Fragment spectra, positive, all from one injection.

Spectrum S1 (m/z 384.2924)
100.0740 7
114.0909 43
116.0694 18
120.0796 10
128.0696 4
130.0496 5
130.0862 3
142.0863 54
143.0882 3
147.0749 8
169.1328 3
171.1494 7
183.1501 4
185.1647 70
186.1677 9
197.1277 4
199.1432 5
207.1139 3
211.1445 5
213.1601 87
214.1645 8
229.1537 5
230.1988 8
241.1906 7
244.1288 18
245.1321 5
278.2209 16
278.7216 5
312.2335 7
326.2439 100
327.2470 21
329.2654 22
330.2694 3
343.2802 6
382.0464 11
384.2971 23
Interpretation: No annotation. RT = 5.4 min

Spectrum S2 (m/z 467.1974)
97.0272 11 C5H5O2+
112.0381 5 C5H6NO2+
123.0066 12
130.0493 5 C5H8NO3+
133.0638 7 C9H9O+
140.0337 10 C6H6NO3+
149.0591 12 C9H9O2+
158.0453 10 C6H8NO4+
159.0441 38 C10H7O2+
172.0604 8 C7H10NO4+
173.0602 5 C11H9O2+
176.0559 6 C6H10NO5+
176.0704 8 C10H10NO2+
177.0546 7 C10H9O3+
190.0859 5 C11H12NO2+
197.0957 10 C14H13O+
208.0970 6 C11H14NO3+
215.1066 83 C14H15O2+
216.1101 12
217.0818 13 C8H13N2O5+
226.1072 4 C11H16NO4+
232.1331 65 C14H18NO2+
233.1177 27 C14H17O3+
250.1437 45 C14H20NO3+
251.1471 7
276.1242 4 C15H18NO4+ (C7H13NO5 lost)
285.1443 4
371.1606 4 C20H23N2O5+ (C2H8O4 lost)
372.1437 14 C20H22NO6+ (C2H9NO3 lost)
390.1541 21 C20H24NO7+ (C2H7NO2 lost)
391.1577 4
407.1810 14 C20H27N2O7+ (C2H4O2 lost)
431.1823 8 C22H27N2O7+ (2 H2O lost)
449.1916 100 C22H29N2O8+ (H2O lost)
450.1954 19
451.1966 4
Interpretation: Ion C22H31N2O9+, likely [M+H]+ of C22H30N2O9; structure open. RT = 6.5 min

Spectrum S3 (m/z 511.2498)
130.0649 10 C9H8N+
227.1180 63 C14H15N2O+
228.1216 12
229.1546 15 C11H21N2O3+
255.1127 100
256.1164 17
283.1079 36 C16H15N2O3+
284.1102 4
380.1613 5
Interpretation: Ion C27H35N4O6+, likely [M+H]+ of C27H34N4O6; structure open. RT = 6.7 min

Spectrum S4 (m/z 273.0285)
111.9841 24 C4H2NOS+ (C9H7NO2 lost)
116.0487 18 C8H6N+ (C5H3NO3S lost)
129.9950 6 C4H4NO2S+ (C9H5NO lost)
144.0440 100 C9H6NO+ (C4H3NO2S lost)
145.0469 9
Interpretation: Ion C13H9N2O3S+, likely [M+H]+ of C13H8N2O3S; structure open. RT = 6.9 min.
Chance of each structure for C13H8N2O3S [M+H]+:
- Indolokine A5, O=C(O)c1csc(C(=O)c2c[nH]c3ccccc23)n1 (48%)
- 1H-indole-3-carbonyl 1,3-thiazole-4-carboxylate, O=C(OC(=O)c1c[nH]c2ccccc12)c1cscn1 (8%)
- not listed (44%)

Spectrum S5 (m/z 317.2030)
95.0840 7 C7H11+
97.0634 10 C6H9O+
97.0996 7
98.0226 7 C4H4NO2+
99.0060 11 C4H3O3+
107.0843 16 C8H11+
109.0998 7
111.0796 10 C7H11O+
116.0332 34 C4H6NO3+
121.1002 7 C9H13+ (C6H16N2O5 lost)
123.1165 3 C9H15+ (C6H14N2O5 lost)
125.0953 3 C8H13O+ (C7H16N2O4 lost)
125.1305 4
128.1059 4 C7H14NO+ (C8H15NO4 lost)
133.0600 100 C4H9N2O3+ (C11H20O2 lost)
134.0616 5
149.1318 31 C11H17+ (C4H12N2O5 lost)
150.1347 7
167.1431 15 C11H19O+ (C4H10N2O4 lost)
184.1696 4 C11H22NO+ (C4H7NO4 lost)
282.1704 9 C15H24NO4+ (H2O + NH3 lost)
Interpretation: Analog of FA 11:1 amide of asparagine; mass difference +18.0106, +H2O. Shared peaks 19, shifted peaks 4. Ion formula C15H29N2O5+. The link is tentative. RT = 7.0 min

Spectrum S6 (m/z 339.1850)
105.0326 4 C7H5O+
105.0674 6
107.0716 3
109.0361 9 C3H6N2NaO+
109.9874 4 C4NO3+
110.0199 3 C3H5NNaO2+
116.0719 5
117.0547 3
119.0622 3
120.0781 3
121.1018 3 C9H13+
123.1151 3
129.1033 5 C6H13N2O+
134.9560 9
138.0154 11 C4H5NNaO3+
146.0574 3
147.1118 3
155.0415 80 C4H8N2NaO3+ (C11H20O2 lost)
156.0425 5
171.0048 3
171.1479 6 C9H19N2O+ (C6H9NaO4 lost)
180.0293 4
184.0650 4
185.1670 7
213.1556 4 C9H22N2NaO2+ (C6H6O3 lost)
214.1514 3
225.1466 9
239.1070 5
250.1785 11
260.1955 6
261.0999 5
293.1515 4
322.1631 36 C15H25NNaO5+ (NH3 lost)
323.1652 7
324.1675 4
339.1892 100 C15H28N2NaO5+ (precursor)
Interpretation: Ion C15H28N2NaO5+, likely [M+Na]+ of C15H28N2O5; structure open. RT = 7.0 min.
Chance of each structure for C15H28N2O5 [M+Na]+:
- 3-hydroxyundecanoyl asparagine, CCCCCCCCC(O)CC(=O)NC(CC(N)=O)C(=O)O (in silico) (19%)
- not listed (81%)

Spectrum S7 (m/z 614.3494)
183.1488 3
217.1338 24 C13H17N2O+
218.1363 4
229.1550 100
230.1579 13
239.1389 33
240.1432 4
245.1281 4
358.2126 14
359.2136 3
386.2079 10 C21H28N3O4+
473.2761 5
Interpretation: Ion C32H48N5O7+, likely [M+H]+ of C32H47N5O7; structure open. RT = 7.2 min

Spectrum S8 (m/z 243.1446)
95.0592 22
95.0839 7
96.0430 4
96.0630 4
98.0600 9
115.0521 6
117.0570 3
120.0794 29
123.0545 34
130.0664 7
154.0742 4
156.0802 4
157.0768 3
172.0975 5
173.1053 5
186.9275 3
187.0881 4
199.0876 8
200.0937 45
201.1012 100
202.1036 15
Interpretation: Unknown. RT = 7.4 min

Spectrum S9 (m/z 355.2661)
95.0833 5 C7H11+
97.0632 14
107.0821 7 C3H11N2O2+
112.0863 24 C5H10N3+
113.0699 8 C5H9N2O+
115.0853 12 C5H11N2O+
116.0697 52 C5H10NO2+
121.0994 14 C9H13+
123.1156 6
130.0964 22 C5H12N3O+
140.0805 4 C6H10N3O+
141.0643 6 C6H9N2O2+
158.0924 59 C6H12N3O2+ (C12H23NO lost)
159.0948 6
163.1468 10 C12H19+ (C6H16N4O3 lost)
167.0618 9
175.1180 41 C6H15N4O2+ (C12H20O lost)
181.1605 4
195.0552 5
198.1836 6 C12H24NO+ (C6H11N3O2 lost)
206.0955 5
220.0856 5
239.0966 5
239.1077 4
264.1102 4
266.1181 7
275.1329 6
277.2283 6 C17H29N2O+ (CH6N2O2 lost)
289.1229 4
292.1046 9
295.2416 5
296.2251 24
298.2327 4
310.1158 10
338.2444 12 C18H32N3O3+ (NH3 lost)
355.2698 100 C18H35N4O3+ (precursor)
Interpretation: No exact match. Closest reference: C10:0 N-Acyl Arginine, CCCCCCCCCC(=O)NC(CCCN=C(N)N)C(=O)O ([M+H]+ 329.2547), shifted by +26.0157 (+C2H2). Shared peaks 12, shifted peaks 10. Likely C18H34N4O3, observed as [M+H]+. The formula is firmer than the structure. RT = 7.5 min

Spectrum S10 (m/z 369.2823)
95.0596 3 C5H7N2+
95.0843 8 C7H11+
97.0636 9
107.0833 3 C8H11+
111.0790 2
112.0852 14 C5H10N3+
114.1023 9 C5H12N3+
115.0857 9 C5H11N2O+
116.0692 32 C5H10NO2+
117.0709 3
118.0727 2
121.1010 12 C9H13+
122.1035 3
125.0986 3
129.1017 4
130.0947 8
133.0960 2 C5H13N2O2+
135.1170 4 C10H15+
143.1155 5
147.1159 2
157.1080 3 C6H13N4O+
158.0922 36 C6H12N3O2+
171.1102 3
175.1193 43
177.1635 3 C13H21+ (C6H16N4O3 lost)
185.1669 5
186.1342 2
213.1597 4
266.2471 2 C17H32NO+ (C2H5N3O2 lost)
310.2397 15
311.2392 2 C16H31N4O2+ (C3H6O lost)
351.2751 3 C19H35N4O2+ (H2O lost)
352.2592 9 C19H34N3O3+ (NH3 lost)
353.2628 3
359.1325 2
369.2854 100 C19H37N4O3+ (precursor)
Interpretation: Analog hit: FA 14:1 amide of arginine | [M+H]+ | delta -14.0157 | -CH2. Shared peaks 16, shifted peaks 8. Likely C19H36N4O3, observed as [M+H]+. Reads as one CH2 fewer (demethylated form or lower homolog). The scaffold is a hypothesis. RT = 7.9 min

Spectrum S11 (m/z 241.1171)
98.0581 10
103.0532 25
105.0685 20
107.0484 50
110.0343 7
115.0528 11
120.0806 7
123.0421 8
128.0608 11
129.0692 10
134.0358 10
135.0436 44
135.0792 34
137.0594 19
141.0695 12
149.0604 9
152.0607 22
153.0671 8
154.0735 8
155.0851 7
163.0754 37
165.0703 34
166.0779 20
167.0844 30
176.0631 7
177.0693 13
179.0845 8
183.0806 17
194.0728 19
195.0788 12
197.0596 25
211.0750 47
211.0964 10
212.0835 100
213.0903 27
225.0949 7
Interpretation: No annotation. RT = 8.1 min

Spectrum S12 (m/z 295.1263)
103.0527 7 C8H7+ (C6H12N2O5 lost)
107.0483 8 C7H7O+ (C7H12N2O4 lost)
107.0905 6
120.0808 100
121.0832 11
135.0430 13 C8H7O2+ (C6H12N2O3 lost)
152.0622 5
162.0564 11
162.0926 7
166.0836 8 C9H12NO2+ (C5H7NO3 lost)
167.0868 8
176.0664 5
190.0862 74 C11H12NO2+ (C3H7NO3 lost)
191.0885 18
192.0914 7
195.0797 7
205.1091 61
206.1099 8
209.0896 5 C10H13N2O3+ (C4H6O2 lost)
212.1063 6
213.0920 12
219.0782 6
235.0737 5
236.0820 24
237.0907 20
238.0890 18
263.1068 5
263.1224 5
264.1154 5
266.1182 33
267.1233 7
279.1366 12
280.1335 25
280.2631 5
281.1397 23
282.1424 11
Interpretation: Ion C14H19N2O5+, likely [M+H]+ of C14H18N2O5; structure open. RT = 8.8 min

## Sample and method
Sample origin: Photorhabdus or Xenorhabdus
Acquired on: impact
Preparation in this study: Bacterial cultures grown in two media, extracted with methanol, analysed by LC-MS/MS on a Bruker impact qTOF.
Study design: A screen of 114 Photorhabdus and Xenorhabdus strains from Thailand, each extracted with methanol after growth in two different media. The aim is to profile the secondary metabolites of the strains.
Material: bacterial culture extract
Method: Bruker impact qTOF LC-MS/MS
Extract: methanol
Study: PhotoXeno Thai screen
